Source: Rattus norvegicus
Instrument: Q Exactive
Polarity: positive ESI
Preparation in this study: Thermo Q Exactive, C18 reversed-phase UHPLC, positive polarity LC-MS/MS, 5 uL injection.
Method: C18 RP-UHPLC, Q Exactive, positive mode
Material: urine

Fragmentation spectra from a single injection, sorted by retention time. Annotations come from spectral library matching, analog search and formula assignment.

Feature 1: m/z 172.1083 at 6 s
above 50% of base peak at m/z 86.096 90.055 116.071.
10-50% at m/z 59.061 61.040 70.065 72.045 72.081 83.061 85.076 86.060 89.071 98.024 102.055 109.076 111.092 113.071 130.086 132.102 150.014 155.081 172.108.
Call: Ion formula probably C7H14N3O2+.
Peak formulas, by exact mass: 59.061 = C2H7N2+ | 70.065 = C4H8N+ | 72.045 = C3H6NO+ | 72.081 = C4H10N+ | 83.061 = C4H7N2+ loss of C3H7NO2 | 85.076 = C4H9N2+ loss of C3H5NO2 | 86.060 = C4H8NO+ loss of C3H6N2O | 86.096 = C5H12N+ loss of C2H2N2O2 | 89.071 = C3H9N2O+ loss of C4H5NO | 90.055 = C3H8NO2+ loss of C4H6N2 | 98.024 = C4H4NO2+ loss of C3H10N2 | 102.055 = C4H8NO2+ loss of C3H6N2 | 109.076 = C6H9N2+ loss of CH5NO2 | 111.092 = C6H11N2+ loss of CH3NO2 | 113.071 = C5H9N2O+ loss of C2H5NO | 116.071 = C5H10NO2+ loss of C2H4N2 | 130.086 = C6H12NO2+ loss of CH2N2 | 132.102 = C6H14NO2+ loss of CN2 | 155.081 = C7H11N2O2+ loss of NH3 | 172.108 = C7H14N3O2+ precursor

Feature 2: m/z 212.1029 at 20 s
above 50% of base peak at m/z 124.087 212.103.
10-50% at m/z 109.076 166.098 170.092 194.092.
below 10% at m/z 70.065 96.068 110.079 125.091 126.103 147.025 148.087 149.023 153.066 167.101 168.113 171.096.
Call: Tentative: N-Acetyl-3-methylhistidine (C9H13N3O3, [M+H]+), CC(=O)NC(Cc1cncn1C)C(=O)O, or a close isomer.
Peak formulas, by exact mass: 109.076 = C6H9N2+ | 124.087 = C6H10N3+ loss of C3H4O3 | 126.103 = C6H12N3+ loss of C3H2O3 | 148.087 = C8H10N3+ loss of CH2O2 + H2O | 153.066 = C7H9N2O2+ loss of C2H5NO | 166.098 = C8H12N3O+ loss of CH2O2 | 168.113 = C8H14N3O+ loss of CO2 | 170.092 = C7H12N3O2+ loss of C2H2O | 194.092 = C9H12N3O2+ loss of H2O | 212.103 = C9H14N3O3+ precursor

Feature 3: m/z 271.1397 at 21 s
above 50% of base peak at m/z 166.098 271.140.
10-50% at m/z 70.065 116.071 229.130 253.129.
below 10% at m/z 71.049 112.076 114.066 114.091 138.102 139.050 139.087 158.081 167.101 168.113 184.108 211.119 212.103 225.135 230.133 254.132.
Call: C11H19N4O4+; most likely C11H18N4O4 as [M+H]+. No structure assigned.
Peak formulas, by exact mass: 70.065 = C4H8N+ | 112.076 = C6H10NO+ | 114.066 = C4H8N3O+ | 116.071 = C5H10NO2+ | 138.102 = C7H12N3+ | 139.050 = C6H7N2O2+ | 139.087 = C7H11N2O+ | 158.081 = C7H12NO3+ | 166.098 = C8H12N3O+ | 168.113 = C8H14N3O+ | 184.108 = C8H14N3O2+ loss of C3H5NO2 | 211.119 = C9H15N4O2+ loss of C2H4O2 | 212.103 = C9H14N3O3+ loss of C2H5NO | 225.135 = C10H17N4O2+ loss of CH2O2 | 229.130 = C9H17N4O3+ loss of C2H2O | 253.129 = C11H17N4O3+ loss of H2O | 271.140 = C11H19N4O4+ precursor
Candidates for C11H18N4O4 [M+H]+, with the chance of each: 20% CC(=O)NC(CCCN=C1NC(=O)C(C)N1)C(=O)O (in silico) | 80% not listed

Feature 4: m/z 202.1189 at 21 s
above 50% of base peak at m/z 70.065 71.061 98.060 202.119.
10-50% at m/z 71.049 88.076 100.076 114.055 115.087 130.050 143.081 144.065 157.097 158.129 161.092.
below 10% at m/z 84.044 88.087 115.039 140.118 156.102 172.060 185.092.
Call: C8H16N3O3+; most likely C8H15N3O3 as [M+H]+. No structure assigned.
Peak formulas, by exact mass: 70.065 = C4H8N+ | 71.049 = C4H7O+ | 71.061 = C3H7N2+ | 84.044 = C4H6NO+ | 88.076 = C4H10NO+ | 88.087 = C3H10N3+ | 98.060 = C5H8NO+ | 100.076 = C5H10NO+ | 114.055 = C5H8NO2+ loss of C3H8N2O | 115.039 = C5H7O3+ loss of C3H9N3 | 115.087 = C5H11N2O+ loss of C3H5NO2 | 130.050 = C5H8NO3+ loss of C3H8N2 | 140.118 = C7H14N3+ loss of CH2O3 | 143.081 = C6H11N2O2+ loss of C2H5NO | 144.065 = C6H10NO3+ loss of C2H6N2 | 157.097 = C7H13N2O2+ loss of CH3NO | 158.129 = C7H16N3O+ loss of CO2 | 161.092 = C6H13N2O3+ loss of C2H3N | 185.092 = C8H13N2O3+ loss of NH3 | 202.119 = C8H16N3O3+ precursor

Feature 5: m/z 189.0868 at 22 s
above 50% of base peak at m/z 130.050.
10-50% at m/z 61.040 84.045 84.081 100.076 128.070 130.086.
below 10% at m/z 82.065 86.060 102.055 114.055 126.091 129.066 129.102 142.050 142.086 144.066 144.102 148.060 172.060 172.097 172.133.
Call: C7H13N2O4+; most likely C7H12N2O4 as [M+H]+. No structure assigned.
Peak formulas, by exact mass: 82.065 = C5H8N+ | 84.045 = C4H6NO+ | 84.081 = C5H10N+ | 86.060 = C4H8NO+ | 100.076 = C5H10NO+ loss of C2H3NO3 | 102.055 = C4H8NO2+ loss of C3H5NO2 | 128.070 = C6H10NO2+ loss of CH3NO2 | 130.050 = C5H8NO3+ loss of C2H5NO | 130.086 = C6H12NO2+ loss of CHNO2 | 148.060 = C5H10NO4+ loss of C2H3N | 172.060 = C7H10NO4+ loss of NH3

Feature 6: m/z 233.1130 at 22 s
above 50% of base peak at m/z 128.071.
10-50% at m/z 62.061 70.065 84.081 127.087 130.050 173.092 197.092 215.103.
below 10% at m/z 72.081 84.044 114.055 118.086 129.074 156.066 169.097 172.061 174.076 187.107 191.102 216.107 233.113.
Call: C9H17N2O5+; most likely C9H16N2O5 as [M+H]+. No structure assigned. Class: Carboxylic acids and derivatives.
Peak formulas, by exact mass: 62.061 = C2H8NO+ | 70.065 = C4H8N+ | 72.081 = C4H10N+ | 84.044 = C4H6NO+ | 84.081 = C5H10N+ | 114.055 = C5H8NO2+ | 118.086 = C5H12NO2+ | 127.087 = C6H11N2O+ | 128.071 = C6H10NO2+ | 130.050 = C5H8NO3+ | 156.066 = C7H10NO3+ loss of C2H7NO2 | 169.097 = C8H13N2O2+ loss of CH2O2 + H2O | 173.092 = C7H13N2O3+ loss of C2H4O2 | 174.076 = C7H12NO4+ loss of C2H5NO | 187.107 = C8H15N2O3+ loss of CH2O2 | 191.102 = C7H15N2O4+ loss of C2H2O | 197.092 = C9H13N2O3+ loss of 2 H2O | 215.103 = C9H15N2O4+ loss of H2O | 233.113 = C9H17N2O5+ precursor
Candidates for C9H16N2O5 [M+H]+, with the chance of each: 19% 2-acetamido-5-(2-hydroxyethylamino)-5-oxopentanoic acid, CC(=O)NC(CCC(=O)NCCO)C(=O)O (in silico) | 81% not listed

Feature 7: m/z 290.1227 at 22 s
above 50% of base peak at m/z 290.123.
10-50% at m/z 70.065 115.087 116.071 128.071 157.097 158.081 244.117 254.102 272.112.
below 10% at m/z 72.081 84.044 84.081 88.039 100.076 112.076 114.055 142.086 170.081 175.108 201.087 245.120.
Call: Ion formula probably C12H20NO7+.
Peak formulas, by exact mass: 70.065 = C4H8N+ | 72.081 = C4H10N+ | 84.044 = C4H6NO+ | 84.081 = C5H10N+ | 88.039 = C3H6NO2+ | 100.076 = C5H10NO+ | 112.076 = C6H10NO+ | 114.055 = C5H8NO2+ | 116.071 = C5H10NO2+ | 128.071 = C6H10NO2+ | 142.086 = C7H12NO2+ | 158.081 = C7H12NO3+ | 170.081 = C8H12NO3+ | 244.117 = C11H18NO5+ loss of CH2O2 | 254.102 = C12H16NO5+ loss of 2 H2O | 272.112 = C12H18NO6+ loss of H2O | 290.123 = C12H20NO7+ precursor

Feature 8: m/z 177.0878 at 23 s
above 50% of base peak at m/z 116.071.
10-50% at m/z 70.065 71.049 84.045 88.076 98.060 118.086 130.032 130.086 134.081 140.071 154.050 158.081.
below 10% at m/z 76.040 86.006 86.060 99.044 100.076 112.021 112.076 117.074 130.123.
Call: C6H13N2O4+; most likely C6H12N2O4 as [M+H]+. No structure assigned. Class: Carboxylic acids and derivatives.
Peak formulas, by exact mass: 70.065 = C4H8N+ | 71.049 = C4H7O+ | 76.040 = C2H6NO2+ | 84.045 = C4H6NO+ loss of C2H7NO3 | 86.060 = C4H8NO+ loss of C2H5NO3 | 88.076 = C4H10NO+ loss of C2H3NO3 | 98.060 = C5H8NO+ loss of CH5NO3 | 99.044 = C5H7O2+ loss of CH6N2O2 | 100.076 = C5H10NO+ loss of CH3NO3 | 116.071 = C5H10NO2+ loss of CH3NO2 | 118.086 = C5H12NO2+ loss of CHNO2 | 134.081 = C5H12NO3+ loss of HNCO

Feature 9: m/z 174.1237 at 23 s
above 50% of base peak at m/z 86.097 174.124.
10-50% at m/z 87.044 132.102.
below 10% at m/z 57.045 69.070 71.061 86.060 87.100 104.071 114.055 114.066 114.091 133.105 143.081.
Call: C7H16N3O2+; most likely C7H15N3O2 as [M+H]+. No structure assigned. Class: Carboxylic acids and derivatives.
Peak formulas, by exact mass: 57.045 = C2H5N2+ | 71.061 = C3H7N2+ | 86.097 = C5H12N+ loss of C2H4N2O2 | 87.044 = C4H7O2+ loss of C3H9N3 | 104.071 = C4H10NO2+ loss of C3H6N2 | 114.055 = C5H8NO2+ loss of C2H8N2 | 114.066 = C4H8N3O+ loss of C3H8O | 132.102 = C6H14NO2+ loss of CH2N2 | 174.124 = C7H16N3O2+ precursor
Candidates for C7H15N3O2 [M+H]+, with the chance of each: 15% N-amidino-leucine, CC(C)CC(NC(=N)N)C(=O)O | 6% N-amidino-isoleucine, CCC(C)C(NC(=N)N)C(=O)O | 5% CN=C(NC)NCCCC(=O)O (in silico) | 4% CC(C)C(C(=O)O)N(C)C(=N)N (in silico) | 70% not listed

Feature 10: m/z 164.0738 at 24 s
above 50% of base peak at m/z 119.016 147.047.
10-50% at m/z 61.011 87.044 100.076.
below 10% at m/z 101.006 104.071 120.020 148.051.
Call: The ion is C6H14NO2S+. Class: Carboxylic acids and derivatives.
Peak formulas, by exact mass: 61.011 = C2H5S+ | 87.044 = C4H7O2+ loss of C2H7NS | 100.076 = C5H10NO+ loss of CH4OS | 104.071 = C4H10NO2+ loss of C2H4S | 119.016 = C4H7O2S+ loss of C2H7N | 147.047 = C6H11O2S+ loss of NH3

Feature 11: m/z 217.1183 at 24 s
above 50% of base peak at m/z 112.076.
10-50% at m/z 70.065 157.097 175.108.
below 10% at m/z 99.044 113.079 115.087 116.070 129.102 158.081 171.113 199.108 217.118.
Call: 2,5-Bis(acetylamino)pentanoic acid, C9H16N2O4, [M+H]+, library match (level 2). SMILES C(CCCNC(C)=O)(NC(C)=O)C(=O)O.
Peak formulas, by exact mass: 70.065 = C4H8N+ | 112.076 = C6H10NO+ | 115.087 = C5H11N2O+ | 116.070 = C5H10NO2+ | 129.102 = C6H13N2O+ loss of C3H4O3 | 157.097 = C7H13N2O2+ loss of C2H4O2 | 158.081 = C7H12NO3+ loss of C2H5NO | 171.113 = C8H15N2O2+ loss of CH2O2 | 175.108 = C7H15N2O3+ loss of C2H2O | 199.108 = C9H15N2O3+ loss of H2O | 217.118 = C9H17N2O4+ precursor

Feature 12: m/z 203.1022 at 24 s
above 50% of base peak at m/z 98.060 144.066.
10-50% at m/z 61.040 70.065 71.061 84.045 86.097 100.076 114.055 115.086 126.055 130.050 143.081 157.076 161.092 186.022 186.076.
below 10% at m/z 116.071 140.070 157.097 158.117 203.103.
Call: C8H15N2O4+; most likely C8H14N2O4 as [M+H]+. No structure assigned. Class: Carboxylic acids and derivatives.
Peak formulas, by exact mass: 70.065 = C4H8N+ | 71.061 = C3H7N2+ | 84.045 = C4H6NO+ | 86.097 = C5H12N+ | 98.060 = C5H8NO+ | 100.076 = C5H10NO+ | 114.055 = C5H8NO2+ loss of C3H7NO2 | 115.086 = C5H11N2O+ loss of C3H4O3 | 116.071 = C5H10NO2+ loss of C3H5NO2 | 126.055 = C6H8NO2+ loss of C2H7NO2 | 130.050 = C5H8NO3+ loss of C3H7NO | 140.070 = C7H10NO2+ loss of CH5NO2 | 143.081 = C6H11N2O2+ loss of C2H4O2 | 144.066 = C6H10NO3+ loss of C2H5NO | 157.097 = C7H13N2O2+ loss of CH2O2 | 161.092 = C6H13N2O3+ loss of C2H2O | 186.076 = C8H12NO4+ loss of NH3 | 203.103 = C8H15N2O4+ precursor

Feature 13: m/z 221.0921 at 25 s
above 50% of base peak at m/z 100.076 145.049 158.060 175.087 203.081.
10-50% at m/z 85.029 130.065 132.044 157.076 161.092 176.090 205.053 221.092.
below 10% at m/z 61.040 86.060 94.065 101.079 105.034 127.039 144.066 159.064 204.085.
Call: C11H13N2O3+; most likely C11H12N2O3 as [M+H]+. No structure assigned.
Peak formulas, by exact mass: 85.029 = C4H5O2+ | 100.076 = C5H10NO+ | 105.034 = C7H5O+ | 127.039 = C6H7O3+ loss of C5H6N2 | 130.065 = C9H8N+ loss of C2H5NO3 | 132.044 = C8H6NO+ loss of C3H7NO2 | 157.076 = C10H9N2+ loss of CH2O2 + H2O | 158.060 = C10H8NO+ loss of CH5NO2 | 175.087 = C10H11N2O+ loss of CH2O2 | 203.081 = C11H11N2O2+ loss of H2O | 221.092 = C11H13N2O3+ precursor
Candidates for C11H12N2O3 [M+H]+, with the chance of each: 22% Oxindolylalanine, NC(CC1C(=O)Nc2ccccc21)C(=O)O | 5% O=CC1CC2(O)c3ccccc3NC2(O)N1 | 73% not listed

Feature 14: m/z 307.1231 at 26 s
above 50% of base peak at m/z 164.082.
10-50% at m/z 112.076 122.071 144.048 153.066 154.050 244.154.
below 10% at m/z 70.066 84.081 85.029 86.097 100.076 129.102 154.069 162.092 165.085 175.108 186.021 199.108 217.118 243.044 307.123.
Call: C14H19N4O2S+; most likely C14H19N4O2S as [M]+. No structure assigned.
Peak formulas, by exact mass: 85.029 = C4H5O2+ | 112.076 = C6H10NO+ | 122.071 = C6H8N3+ | 144.048 = C6H10NOS+ | 153.066 = C7H9N2O2+ | 164.082 = C8H10N3O+ | 307.123 = C14H19N4O2S+ precursor
Candidates for C14H19N4O2S [M]+, with the chance of each: 9% CC(=O)OCCc1sc[n+](Cc2cnc(C)nc2N)c1C | 7% CC(=O)Nc1nc(C)ncc1C[n+]1csc(CCO)c1C (in silico) | 4% CC(=O)Nc1ccc(C[n+]2csc(CCO)c2C)c(N)n1 | 80% not listed

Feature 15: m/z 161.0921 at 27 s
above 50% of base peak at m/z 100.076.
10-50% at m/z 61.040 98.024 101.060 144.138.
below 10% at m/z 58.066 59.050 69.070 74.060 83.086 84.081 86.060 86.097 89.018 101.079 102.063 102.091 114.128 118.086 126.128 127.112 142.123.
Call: The ion is C6H13N2O3+. Possibly formed in the source.
Peak formulas, by exact mass: 58.066 = C3H8N+ | 59.050 = C3H7O+ | 86.097 = C5H12N+ loss of CHNO3 | 98.024 = C4H4NO2+ loss of C2H9NO | 100.076 = C5H10NO+ loss of CH3NO2 | 101.060 = C5H9O2+ loss of CH4N2O | 102.091 = C5H12NO+ loss of CHNO2

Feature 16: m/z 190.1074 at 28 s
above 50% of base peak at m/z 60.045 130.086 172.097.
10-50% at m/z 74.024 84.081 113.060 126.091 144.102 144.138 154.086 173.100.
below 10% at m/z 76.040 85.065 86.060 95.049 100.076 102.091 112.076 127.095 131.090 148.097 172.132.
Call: The ion is C8H16NO4+.
Peak formulas, by exact mass: 60.045 = C2H6NO+ | 74.024 = C2H4NO2+ | 84.081 = C5H10N+ | 85.065 = C5H9O+ | 86.060 = C4H8NO+ | 95.049 = C6H7O+ loss of C2H9NO3 | 102.091 = C5H12NO+ loss of C3H4O3 | 112.076 = C6H10NO+ loss of C2H6O3 | 113.060 = C6H9O2+ loss of C2H7NO2 | 126.091 = C7H12NO+ loss of CH2O2 + H2O | 130.086 = C6H12NO2+ loss of C2H4O2 | 144.102 = C7H14NO2+ loss of CH2O2 | 148.097 = C6H14NO3+ loss of C2H2O | 154.086 = C8H12NO2+ loss of 2 H2O | 172.097 = C8H14NO3+ loss of H2O

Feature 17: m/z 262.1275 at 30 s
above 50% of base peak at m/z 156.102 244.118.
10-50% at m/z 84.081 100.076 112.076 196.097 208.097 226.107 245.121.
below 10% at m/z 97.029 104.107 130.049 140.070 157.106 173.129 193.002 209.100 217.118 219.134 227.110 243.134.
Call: C11H20NO6+; most likely C11H19NO6 as [M+H]+. No structure assigned. Class: Organooxygen compounds.
Peak formulas, by exact mass: 84.081 = C5H10N+ | 97.029 = C5H5O2+ | 100.076 = C5H10NO+ | 112.076 = C6H10NO+ | 156.102 = C8H14NO2+ | 196.097 = C10H14NO3+ loss of CH6O3 | 208.097 = C11H14NO3+ loss of 3 H2O | 226.107 = C11H16NO4+ loss of 2 H2O | 244.118 = C11H18NO5+ loss of H2O
Candidates for C11H19NO6 [M+H]+, with the chance of each: 12% O=C1CCCCN1CC1(O)OC(CO)C(O)C1O (in silico) | 7% CC1CCC(=O)N1CC1(O)OCC(O)C(O)C1O | 5% O=C1CCCCN1CC1(O)OCC(O)C(O)C1O (in silico) | 5% O=C1CCCCN1C1OC(CO)C(O)C(O)C1O | 71% not listed

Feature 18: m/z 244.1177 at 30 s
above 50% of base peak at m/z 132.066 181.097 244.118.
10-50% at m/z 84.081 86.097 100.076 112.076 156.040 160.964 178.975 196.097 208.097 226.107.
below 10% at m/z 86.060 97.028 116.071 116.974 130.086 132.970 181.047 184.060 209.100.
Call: The ion is C11H18NO5+. This ion alone may not settle the call.
Peak formulas, by exact mass: 84.081 = C5H10N+ | 86.060 = C4H8NO+ | 86.097 = C5H12N+ | 97.028 = C5H5O2+ | 100.076 = C5H10NO+ | 112.076 = C6H10NO+ | 116.071 = C5H10NO2+ | 130.086 = C6H12NO2+ | 132.066 = C5H10NO3+ | 184.060 = C8H10NO4+ loss of C3H8O | 196.097 = C10H14NO3+ loss of CH4O2 | 208.097 = C11H14NO3+ loss of 2 H2O | 226.107 = C11H16NO4+ loss of H2O | 244.118 = C11H18NO5+ precursor

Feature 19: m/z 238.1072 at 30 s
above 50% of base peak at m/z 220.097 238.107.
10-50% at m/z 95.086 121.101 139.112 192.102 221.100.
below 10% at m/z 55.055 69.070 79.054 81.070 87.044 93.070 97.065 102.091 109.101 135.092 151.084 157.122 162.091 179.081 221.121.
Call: C12H16NO4+; most likely C12H15NO4 as [M+H]+. No structure assigned.
Peak formulas, by exact mass: 69.070 = C5H9+ | 79.054 = C6H7+ | 81.070 = C6H9+ | 93.070 = C7H9+ | 95.086 = C7H11+ | 97.065 = C6H9O+ | 121.101 = C9H13+ | 139.112 = C9H15O+ loss of C3HNO3 | 192.102 = C11H14NO2+ loss of CH2O2 | 220.097 = C12H14NO3+ loss of H2O | 238.107 = C12H16NO4+ precursor

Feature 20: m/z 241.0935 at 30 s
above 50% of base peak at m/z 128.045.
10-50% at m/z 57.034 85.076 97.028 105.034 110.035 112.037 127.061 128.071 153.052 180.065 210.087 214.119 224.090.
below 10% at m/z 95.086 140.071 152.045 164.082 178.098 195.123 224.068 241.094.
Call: The ion is C9H13N4O4+.
Peak formulas, by exact mass: 57.034 = C3H5O+ | 85.076 = C4H9N2+ | 95.086 = C7H11+ | 97.028 = C5H5O2+ | 105.034 = C7H5O+ | 110.035 = C4H4N3O+ | 127.061 = C4H7N4O+ | 128.045 = C4H6N3O2+ | 128.071 = C6H10NO2+ | 140.071 = C7H10NO2+ | 152.045 = C6H6N3O2+ loss of C3H7NO2 | 164.082 = C8H10N3O+ loss of CH3NO3 | 224.068 = C9H10N3O4+ loss of NH3 | 224.090 = C9H12N4O3+• | 241.094 = C9H13N4O4+ precursor
Candidates, with the chance of each: 30% Acadesine, NC(=O)c1ncn(C2OC(CO)C(O)C2O)c1N as [M+H-H2O]+ | 4% C=C1OC(n2cnc(C(N)=O)c2N)C(O)C1O as [M+H]+ (in silico) | 66% not listed

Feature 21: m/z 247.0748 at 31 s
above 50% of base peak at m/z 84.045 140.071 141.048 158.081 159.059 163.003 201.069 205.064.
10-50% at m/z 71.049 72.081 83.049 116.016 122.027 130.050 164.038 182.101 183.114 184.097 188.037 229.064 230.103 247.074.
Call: C9H15N2O4S+; most likely C9H14N2O4S as [M+H]+. No structure assigned. Class: Carboxylic acids and derivatives.
Peak formulas, by exact mass: 71.049 = C4H7O+ | 72.081 = C4H10N+ | 83.049 = C5H7O+ | 84.045 = C4H6NO+ | 116.016 = C4H6NOS+ | 122.027 = C3H8NO2S+ | 130.050 = C5H8NO3+ | 140.071 = C7H10NO2+ | 141.048 = C6H9N2S+ | 158.081 = C7H12NO3+ loss of C2H3NOS | 159.059 = C6H11N2OS+ loss of C3H4O3 | 164.038 = C5H10NO3S+ loss of C4H5NO | 183.114 = C9H15N2O2+ loss of O2S | 184.097 = C9H14NO3+ loss of HNOS | 188.037 = C7H10NO3S+ loss of C2H5NO | 201.069 = C8H13N2O2S+ loss of CH2O2 | 205.064 = C7H13N2O3S+ loss of C2H2O | 229.064 = C9H13N2O3S+ loss of H2O | 247.074 = C9H15N2O4S+ precursor

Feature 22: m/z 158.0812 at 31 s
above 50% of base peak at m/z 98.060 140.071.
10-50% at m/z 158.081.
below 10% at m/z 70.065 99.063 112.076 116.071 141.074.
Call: The ion is C7H12NO3+.
Peak formulas, by exact mass: 70.065 = C4H8N+ loss of C3H4O3 | 98.060 = C5H8NO+ loss of C2H4O2 | 112.076 = C6H10NO+ loss of CH2O2 | 116.071 = C5H10NO2+ loss of C2H2O | 140.071 = C7H10NO2+ loss of H2O | 158.081 = C7H12NO3+ precursor

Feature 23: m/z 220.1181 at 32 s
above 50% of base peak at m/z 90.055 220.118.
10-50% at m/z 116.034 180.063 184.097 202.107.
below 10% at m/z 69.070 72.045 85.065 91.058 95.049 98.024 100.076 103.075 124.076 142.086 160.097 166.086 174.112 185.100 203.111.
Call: C9H17NO5, seen as [M+H]+. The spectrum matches pantothenic acid, CC(C)(CO)C(O)C(=O)NCCC(=O)O (MSI level 2).
Peak formulas, by exact mass: 69.070 = C5H9+ | 72.045 = C3H6NO+ | 85.065 = C5H9O+ | 90.055 = C3H8NO2+ | 95.049 = C6H7O+ | 98.024 = C4H4NO2+ | 103.075 = C5H11O2+ | 116.034 = C4H6NO3+ | 124.076 = C7H10NO+ loss of C2H8O4 | 142.086 = C7H12NO2+ loss of C2H6O3 | 160.097 = C7H14NO3+ loss of C2H4O2 | 166.086 = C9H12NO2+ loss of 3 H2O | 174.112 = C8H16NO3+ loss of CH2O2 | 184.097 = C9H14NO3+ loss of 2 H2O | 202.107 = C9H16NO4+ loss of H2O | 220.118 = C9H18NO5+ precursor

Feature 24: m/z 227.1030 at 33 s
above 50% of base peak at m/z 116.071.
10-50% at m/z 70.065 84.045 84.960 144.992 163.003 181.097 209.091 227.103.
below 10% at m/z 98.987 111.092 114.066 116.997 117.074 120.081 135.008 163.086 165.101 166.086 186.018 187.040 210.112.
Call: Formula C10H14N2O4, ion [M+H]+. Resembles PyroGlu-Pro (O=C(O)C1CCCN1C(=O)C1CCC(=O)N1) but not peak for peak; possibly an isomer.
Peak formulas, by exact mass: 70.065 = C4H8N+ | 84.045 = C4H6NO+ | 116.071 = C5H10NO2+ | 120.081 = C8H10N+ | 166.086 = C9H12NO2+ loss of CH3NO2 | 181.097 = C9H13N2O2+ loss of CH2O2 | 209.091 = C10H13N2O3+ loss of H2O | 227.103 = C10H15N2O4+ precursor

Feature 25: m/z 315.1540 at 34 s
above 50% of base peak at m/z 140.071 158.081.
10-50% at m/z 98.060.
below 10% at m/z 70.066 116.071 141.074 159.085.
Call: The ion is C14H23N2O6+.
Peak formulas, by exact mass: 98.060 = C5H8NO+ | 140.071 = C7H10NO2+ | 158.081 = C7H12NO3+
